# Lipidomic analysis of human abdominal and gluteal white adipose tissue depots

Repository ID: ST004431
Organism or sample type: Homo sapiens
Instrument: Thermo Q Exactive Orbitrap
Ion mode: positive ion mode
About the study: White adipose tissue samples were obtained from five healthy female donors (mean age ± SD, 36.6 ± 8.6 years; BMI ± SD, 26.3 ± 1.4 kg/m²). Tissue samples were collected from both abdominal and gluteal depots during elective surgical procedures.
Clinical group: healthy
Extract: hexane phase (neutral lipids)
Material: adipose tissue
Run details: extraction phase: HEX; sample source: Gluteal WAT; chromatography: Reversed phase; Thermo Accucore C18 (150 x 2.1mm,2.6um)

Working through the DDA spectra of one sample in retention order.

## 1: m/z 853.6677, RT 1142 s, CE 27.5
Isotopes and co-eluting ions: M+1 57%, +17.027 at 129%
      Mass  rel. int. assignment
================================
   95.0862        100   C7H11+
   81.0706         86    C6H9+
  261.2218         74 C18H29O+
  109.1017         69   C8H13+
  597.4891         58
   83.0863         52   C6H11+
   67.0551         51    C5H7+
  121.1017         48
  785.6646         47
  135.1172         45
  313.2743         44 C19H37O3+
   71.0864         42   C5H11+
   69.0707         38    C5H9+
  123.1173         37
Annotation: Ion formula probably C52H94KO6+.

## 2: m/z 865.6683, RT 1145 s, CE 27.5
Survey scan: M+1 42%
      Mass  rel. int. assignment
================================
   81.0706        100    C6H9+
   95.0862         99   C7H11+
  585.4779         67
  584.4747         66 C40H65K+•
  109.1017         65   C8H13+
   83.0862         57   C6H11+
   67.0551         52    C5H7+
  562.4931         52
  797.6644         51
   97.1018         51   C7H13+
  563.4965         49 C38H68K+
  578.5239         42 C39H71K+•
   69.0707         42    C5H9+
   71.0863         40   C5H11+
Annotation: Ion formula probably C53H94KO6+.

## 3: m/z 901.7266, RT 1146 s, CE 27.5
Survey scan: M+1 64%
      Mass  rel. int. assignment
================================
  901.7277        100 precursor
  597.4874         20 C37H66NaO4+
  619.4709         19 C39H64NaO4+
  647.5023         12 C41H68NaO4+
   81.0706         11    C6H9+
   95.0862         11   C7H11+
  575.5048         11
   67.0551          8    C5H7+
  121.1016          7
   83.0863          7   C6H11+
  109.1017          6   C8H13+
   69.0707          6    C5H9+
  135.1172          6
  621.4866          5 C39H66NaO4+
Annotation: Ion C57H98NaO6+, likely [M+Na]+ of C57H98O6; structure open. Confidence 0.92.

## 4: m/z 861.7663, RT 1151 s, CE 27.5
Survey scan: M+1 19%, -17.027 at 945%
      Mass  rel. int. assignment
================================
   95.0862        100   C7H11+
   81.0707        100    C6H9+
  563.4959         73 C35H65NO4+•
   67.0551         64    C5H7+
  109.1017         58   C8H13+
  564.4991         55
  562.4918         45
   83.0863         43   C6H11+
   69.0707         38    C5H9+
   96.0895         36
  123.1173         35
  121.1016         32
   82.0740         32
  601.5115         31 C38H67NO4+•
Annotation: Ion formula C53H101N2O6+; adduct and structure open. This ion alone may not settle the call. Confidence 0.97.

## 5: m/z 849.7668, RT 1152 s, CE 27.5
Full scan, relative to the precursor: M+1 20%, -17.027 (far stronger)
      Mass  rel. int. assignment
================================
  577.5112        100 C36H67NO4+•
   95.0861         84   C7H11+
  578.5143         84
   81.0706         83    C6H9+
  549.4803         68 C34H63NO4+•
   83.0862         67   C6H11+
   97.1018         57   C7H13+
  121.1016         54
   69.0707         54    C5H9+
  550.4835         52
  576.5079         49
  135.1172         48
   67.0551         46    C5H7+
  109.1017         45   C8H13+
Annotation: Ion formula C52H101N2O6+; adduct and structure open. This ion alone may not settle the call. Confidence 0.98.

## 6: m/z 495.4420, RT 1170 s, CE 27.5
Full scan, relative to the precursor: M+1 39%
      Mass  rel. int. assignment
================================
   57.0708        100    C4H9+
   71.0863         97   C5H11+
   95.0862         90   C7H11+
   85.1019         64   C6H13+
  109.1018         57   C8H13+
   81.0706         47    C6H9+
  495.4420         46 precursor
   83.0863         30   C6H11+
   97.1018         24   C7H13+
   69.0707         24    C5H9+
  123.1173         23
   67.0551         22    C5H7+
  111.1174         13   C8H15+
  211.2061         10 C14H27O+
Annotation: Ion formula C31H59O4+; adduct and structure open. Confidence 1.00.

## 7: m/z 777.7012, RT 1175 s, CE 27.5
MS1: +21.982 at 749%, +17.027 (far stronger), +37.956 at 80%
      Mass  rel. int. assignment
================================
   95.0862        100   C7H11+
   57.0708         71    C4H9+
   71.0864         70   C5H11+
  109.1018         62   C8H13+
   81.0706         59    C6H9+
   83.0863         48   C6H11+
   85.1019         47   C6H13+
   69.0707         39    C5H9+
   97.1018         39   C7H13+
  521.4581         35 C33H61O4+
   67.0551         34    C5H7+
  495.4424         33 C31H59O4+
  549.4890         31
  123.1173         30
Annotation: Level 3: related to TG 50:1, with -C4H8 (-56.0626 Da). Ion C49H93O6+, neutral C49H92O6. Likely change: C4H8 fewer (shorter chain). Treat the relationship as a lead only.

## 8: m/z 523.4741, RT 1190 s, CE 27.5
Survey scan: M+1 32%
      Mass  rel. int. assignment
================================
   57.0708        100    C4H9+
   71.0863        100   C5H11+
   95.0861         92   C7H11+
   85.1018         70   C6H13+
   81.0706         54    C6H9+
  109.1017         53   C8H13+
  523.4732         51 precursor
   83.0862         38   C6H11+
   97.1018         29   C7H13+
   69.0707         29    C5H9+
  123.1172         26
   67.0550         24    C5H7+
  111.1173         15   C8H15+
  137.1327         13  C10H17+
Annotation: Ion formula C33H63O4+; adduct and structure open. Confidence 1.00.

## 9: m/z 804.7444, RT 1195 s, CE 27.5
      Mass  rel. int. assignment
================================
   83.0863        100   C6H11+
   97.1018         88   C7H13+
   69.0708         82    C5H9+
   95.0862         76   C7H11+
   57.0708         75    C4H9+
   71.0864         65   C5H11+
   81.0707         57    C6H9+
  109.1018         48   C8H13+
  111.1174         46   C8H15+
   85.1019         40   C6H13+
   67.0551         37    C5H7+
  123.1173         26
  121.1016         24
  264.2693         23 C18H34N+
Annotation: Ion formula C51H98NO5+; adduct and structure open. Confidence 0.94.

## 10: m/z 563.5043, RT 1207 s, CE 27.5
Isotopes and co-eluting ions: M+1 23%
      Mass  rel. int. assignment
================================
   95.0861        100   C7H11+
   81.0706         72    C6H9+
   57.0708         69    C4H9+
   71.0863         64   C5H11+
   83.0862         64   C6H11+
   69.0707         57    C5H9+
  109.1017         56   C8H13+
  563.5045         52 precursor
   85.1019         45   C6H13+
   67.0550         43    C5H7+
   97.1018         43   C7H13+
  121.1016         31
  135.1171         26
  123.1172         26
Annotation: Ion formula C36H67O4+; adduct and structure open. Class: Glycerolipids. Confidence 0.99.

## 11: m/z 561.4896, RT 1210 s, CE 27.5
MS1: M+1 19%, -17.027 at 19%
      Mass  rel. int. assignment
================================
   95.0862        100   C7H11+
   81.0706         91    C6H9+
   67.0551         61    C5H7+
  109.1017         56   C8H13+
   57.0708         50    C4H9+
   71.0864         49   C5H11+
   83.0863         49   C6H11+
   69.0708         46    C5H9+
  561.4892         37 precursor
   97.1018         32   C7H13+
  123.1173         32
  121.1016         31
   85.1019         30   C6H13+
  135.1172         23
Annotation: Ion formula C36H65O4+; adduct and structure open. Confidence 1.00.

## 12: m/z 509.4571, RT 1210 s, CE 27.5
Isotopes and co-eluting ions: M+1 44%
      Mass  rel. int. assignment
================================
   57.0708        100    C4H9+
   71.0864         96   C5H11+
   95.0862         80   C7H11+
   85.1019         66   C6H13+
  109.1017         50   C8H13+
   81.0706         46    C6H9+
  509.4580         42 precursor
   69.0707         29    C5H9+
   83.0863         29   C6H11+
  123.1173         25
   97.1018         24   C7H13+
   67.0551         18    C5H7+
  111.1173         16   C8H15+
  137.1328          9  C10H17+
Annotation: Ion formula C32H61O4+; adduct and structure open. Confidence 0.92.

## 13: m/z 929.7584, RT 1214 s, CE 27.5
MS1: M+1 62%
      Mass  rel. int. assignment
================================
  929.7593        100 precursor
  647.5024         25 C41H68NaO4+
  625.5193         14 C39H70NaO4+
  673.5180         10 C43H70NaO4+
   95.0856          7   C7H11+
  603.5360          6
   81.0701          6    C6H9+
  599.5024          6 C37H68NaO4+
  577.5204          5
  109.1017          4   C8H13+
  651.5359          4
  339.2901          4
   83.0858          4   C6H11+
   67.0546          4    C5H7+
Annotation: Ion formula probably C59H102NaO6+.

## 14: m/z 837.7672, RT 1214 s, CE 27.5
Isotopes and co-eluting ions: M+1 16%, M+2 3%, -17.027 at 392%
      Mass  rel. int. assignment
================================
   95.0862        100   C7H11+
   81.0706         85    C6H9+
  109.1018         59   C8H13+
   71.0864         56   C5H11+
   83.0863         53   C6H11+
  563.4960         47 C35H65NO4+•
  539.4961         44
   67.0551         44    C5H7+
  564.5004         43 C35H66NO4+
  577.5115         42 C36H67NO4+•
   85.1019         42   C6H13+
  578.5147         40
   69.0707         40    C5H9+
  538.4887         39
Annotation: Ion formula C51H101N2O6+; adduct and structure open. This ion alone may not settle the call. Confidence 0.96.

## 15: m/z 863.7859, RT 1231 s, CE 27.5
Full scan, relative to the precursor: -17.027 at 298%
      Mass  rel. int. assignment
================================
   95.0861        100   C7H11+
  564.5082         95
   81.0706         86    C6H9+
  109.1017         73   C8H13+
   83.0863         64   C6H11+
   69.0708         52    C5H9+
   97.1018         52   C7H13+
  563.5036         50 C31H67N2O6+
   67.0551         44    C5H7+
  604.5391         38
  121.1016         37
   71.0864         36   C5H11+
  123.1171         34
  135.1171         32
Annotation: Ion formula C53H103N2O6+; adduct and structure open. This ion alone may not settle the call. Confidence 0.97.

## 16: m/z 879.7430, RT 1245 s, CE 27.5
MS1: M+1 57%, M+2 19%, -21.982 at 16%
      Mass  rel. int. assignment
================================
  879.7430        100 precursor
  623.5023         17 C39H68NaO4+
  597.4865         15 C37H66NaO4+
  601.5203         12
  599.5021         12 C37H68NaO4+
  577.5201         11
  575.5048         11
   95.0861          9   C7H11+
   81.0706          9    C6H9+
  109.1017          6   C8H13+
   83.0862          5   C6H11+
   67.0547          5    C5H7+
   97.1018          4   C7H13+
  123.1172          4
Annotation: Ion C55H100NaO6+, likely [M+Na]+ of C55H100O6; structure open. Confidence 0.97.

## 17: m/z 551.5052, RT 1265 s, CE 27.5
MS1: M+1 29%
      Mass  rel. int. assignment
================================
   71.0864        100   C5H11+
   57.0708         99    C4H9+
   95.0862         83   C7H11+
   85.1019         69   C6H13+
  109.1017         51   C8H13+
   81.0706         51    C6H9+
   83.0863         48   C6H11+
  551.5047         46 precursor
   97.1018         28   C7H13+
   69.0707         26    C5H9+
  123.1173         26
   67.0551         23    C5H7+
  137.1328         11  C10H17+
  111.1174         10   C8H15+
Annotation: Ion formula C35H67O4+; adduct and structure open. Confidence 1.00.

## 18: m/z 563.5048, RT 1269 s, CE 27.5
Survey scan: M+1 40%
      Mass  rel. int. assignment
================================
   95.0862        100   C7H11+
   57.0708         70    C4H9+
   81.0706         70    C6H9+
   71.0863         66   C5H11+
   83.0863         63   C6H11+
  109.1017         57   C8H13+
   69.0707         57    C5H9+
   85.1019         46   C6H13+
   97.1018         45   C7H13+
  563.5048         43 precursor
   67.0551         40    C5H7+
  121.1017         29
  135.1172         25
  123.1173         24
Annotation: Ion formula C36H67O4+; adduct and structure open. Class: Glycerolipids. Confidence 0.99.

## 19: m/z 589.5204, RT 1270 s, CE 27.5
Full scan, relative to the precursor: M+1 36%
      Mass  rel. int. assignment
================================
   95.0862        100   C7H11+
   81.0706         88    C6H9+
   83.0863         73   C6H11+
   69.0707         69    C5H9+
   97.1018         57   C7H13+
  109.1018         57   C8H13+
   67.0551         54    C5H7+
  121.1017         53
  589.5204         45 precursor
  135.1172         45
   57.0708         28    C4H9+
  111.1174         25   C8H15+
  123.1173         24
   71.0863         23   C5H11+
Annotation: Ion formula C38H69O4+; adduct and structure open. Confidence 0.99.

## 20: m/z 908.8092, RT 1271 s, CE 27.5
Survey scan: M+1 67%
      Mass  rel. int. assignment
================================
  339.2901        100 C21H39O3+
   95.0862         96   C7H11+
   81.0707         87    C6H9+
   67.0551         64    C5H7+
  625.5200         62
   83.0863         51   C6H11+
   69.0708         49    C5H9+
  109.1017         48   C8H13+
  121.1016         47
   91.0549         46    C7H7+
  651.5361         46 C43H71O4+
   97.1018         41   C7H13+
   93.0706         40    C7H9+
  119.0860         40   C9H11+
Annotation: Ion formula C59H106NO5+; adduct and structure open. This ion alone may not settle the call. Confidence 0.98.

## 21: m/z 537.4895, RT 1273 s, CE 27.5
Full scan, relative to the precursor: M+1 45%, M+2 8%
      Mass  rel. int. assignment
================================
   57.0708        100    C4H9+
   71.0864         98   C5H11+
   95.0862         88   C7H11+
   85.1019         66   C6H13+
   81.0706         53    C6H9+
  109.1017         51   C8H13+
  537.4892         43 precursor
   83.0863         40   C6H11+
   69.0708         32    C5H9+
  123.1173         27
   97.1018         26   C7H13+
   67.0551         22    C5H7+
  111.1174         13   C8H15+
  137.1328         13  C10H17+
Annotation: Ion formula C34H65O4+; adduct and structure open. Confidence 1.00.

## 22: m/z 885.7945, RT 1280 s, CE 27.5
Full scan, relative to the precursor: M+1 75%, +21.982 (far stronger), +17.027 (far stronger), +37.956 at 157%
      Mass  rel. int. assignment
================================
   95.0862        100   C7H11+
  603.5361         89 C39H71O4+
   81.0706         84    C6H9+
   83.0863         77   C6H11+
   97.1018         67   C7H13+
   69.0707         62    C5H9+
  109.1017         58   C8H13+
  121.1016         58
  135.1172         55
   67.0551         49    C5H7+
  265.2531         38 C18H33O+
  339.2900         34 C21H39O3+
  111.1173         31   C8H15+
  149.1328         28
Annotation: Ion C57H105O6+, likely [M+H]+ of C57H104O6; structure open. Class: Glycerolipids. Confidence 0.99.

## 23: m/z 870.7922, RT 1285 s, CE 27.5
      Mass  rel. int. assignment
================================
   71.0864        100   C5H11+
   85.1019         84   C6H13+
   95.0862         81   C7H11+
   81.0707         68    C6H9+
  599.5049         41 C39H67O4+
  135.1173         40
   96.9624         38
  121.1017         38
   67.0551         37    C5H7+
   83.0863         36   C6H11+
   69.0707         36    C5H9+
   97.1018         35   C7H13+
  573.4893         33 C37H65O4+
  109.1017         32   C8H13+
Annotation: Ion formula C56H104NO5+; adduct and structure open. This ion alone may not settle the call. Confidence 0.94.

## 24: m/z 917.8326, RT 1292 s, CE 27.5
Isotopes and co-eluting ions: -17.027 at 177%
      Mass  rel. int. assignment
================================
   95.0862        100   C7H11+
   81.0707         84    C6H9+
   96.9653         63
  618.5550         63
  109.1019         51   C8H13+
   69.0707         48    C5H9+
   67.0551         45    C5H7+
  604.5396         41
  121.1018         41
   96.9617         40
  617.5475         40 C35H73N2O6+
   97.1019         37   C7H13+
  135.1174         32
  265.2540         31 C18H33O+
Annotation: Ion formula C57H109N2O6+; adduct and structure open. This ion alone may not settle the call. Confidence 0.91.

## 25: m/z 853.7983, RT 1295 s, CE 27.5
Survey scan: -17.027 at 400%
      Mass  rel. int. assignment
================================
  579.5275        100
  580.5312         87 C36H70NO4+
   95.0862         77   C7H11+
   81.0706         65    C6H9+
   83.0863         56   C6H11+
  553.5119         53
   71.0864         51   C5H11+
  109.1018         49   C8H13+
  578.5244         47
   97.1019         47   C7H13+
   85.1019         36   C6H13+
  552.5078         36
  554.5141         36
   69.0708         33    C5H9+
Annotation: Ion formula C52H105N2O6+; adduct and structure open. This ion alone may not settle the call. Confidence 0.96.

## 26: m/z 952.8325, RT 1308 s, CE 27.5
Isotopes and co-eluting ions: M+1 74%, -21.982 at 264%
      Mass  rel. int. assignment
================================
  605.5517        100 C39H73O4+
   95.0862         69   C7H11+
   81.0707         55    C6H9+
   83.0863         40   C6H11+
  109.1017         37   C8H13+
   67.0551         36    C5H7+
   97.1018         34   C7H13+
   71.0864         30   C5H11+
  121.1016         29
  651.5362         27 C43H71O4+
  653.5518         27 C43H73O4+
   69.0708         25    C5H9+
   85.1019         24   C6H13+
  135.1172         22
Annotation: Ion formula probably C61H110NO6+.

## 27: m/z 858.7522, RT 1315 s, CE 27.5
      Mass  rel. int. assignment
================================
  601.5206        100 C39H69O4+
   81.0707         53    C6H9+
   95.0862         51   C7H11+
  858.7527         42 precursor
   67.0551         32    C5H7+
  109.1017         31   C8H13+
   83.0863         26   C6H11+
  121.1017         24
   69.0708         23    C5H9+
   97.1018         20   C7H13+
  135.1172         20
  123.1173         20
  240.2691         14 C16H34N+
  265.2533         14 C18H33O+
Annotation: Ion C54H100NO6+, likely [M+NH4]+ of C54H96O6; structure open. Confidence 0.92.

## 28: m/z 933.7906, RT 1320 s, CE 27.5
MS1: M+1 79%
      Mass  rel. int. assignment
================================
  933.7902        100 precursor
  651.5338         13 C41H72NaO4+
   74.0972         11
  627.5350         10 C39H72NaO4+
  649.5182         10 C41H70NaO4+
   95.0862          8   C7H11+
   81.0706          8    C6H9+
  629.5519          7
   83.0863          5   C6H11+
  109.1018          5   C8H13+
  605.5522          5
  599.5040          5 C37H68NaO4+
   67.0551          4    C5H7+
   97.1018          4   C7H13+
Annotation: Ion formula probably C59H106NaO6+.

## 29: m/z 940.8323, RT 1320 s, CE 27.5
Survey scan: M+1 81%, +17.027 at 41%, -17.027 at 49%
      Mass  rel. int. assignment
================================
  619.5673        100 C40H75O4+
   95.0862         91   C7H11+
   81.0706         73    C6H9+
  203.1799         63  C15H23+
  109.1017         57   C8H13+
   83.0863         46   C6H11+
  121.1016         46
   80.9486         45
   91.0549         45    C7H7+
   67.0551         45    C5H7+
  119.0860         45   C9H11+
  133.1016         41  C10H13+
   97.1018         41   C7H13+
  855.7432         39
Annotation: Ion formula C60H110NO6+; adduct and structure open. Confidence 0.94.

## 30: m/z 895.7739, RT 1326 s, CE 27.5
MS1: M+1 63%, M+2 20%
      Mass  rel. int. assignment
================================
  895.7750        100 precursor
  613.5181         18 C38H70NaO4+
  591.5361         17
  625.5179          9 C39H70NaO4+
   95.0856          7   C7H11+
  603.5359          7
   81.0701          6    C6H9+
   83.0858          6   C6H11+
  109.1017          5   C8H13+
  639.5337          5 C40H72NaO4+
   97.1012          5   C7H13+
  599.5024          4 C37H68NaO4+
   69.0702          4    C5H9+
  265.2532          4 C18H33O+
Annotation: Ion C56H104NaO6+, likely [M+Na]+ of C56H104O6; structure open. Confidence 0.92.
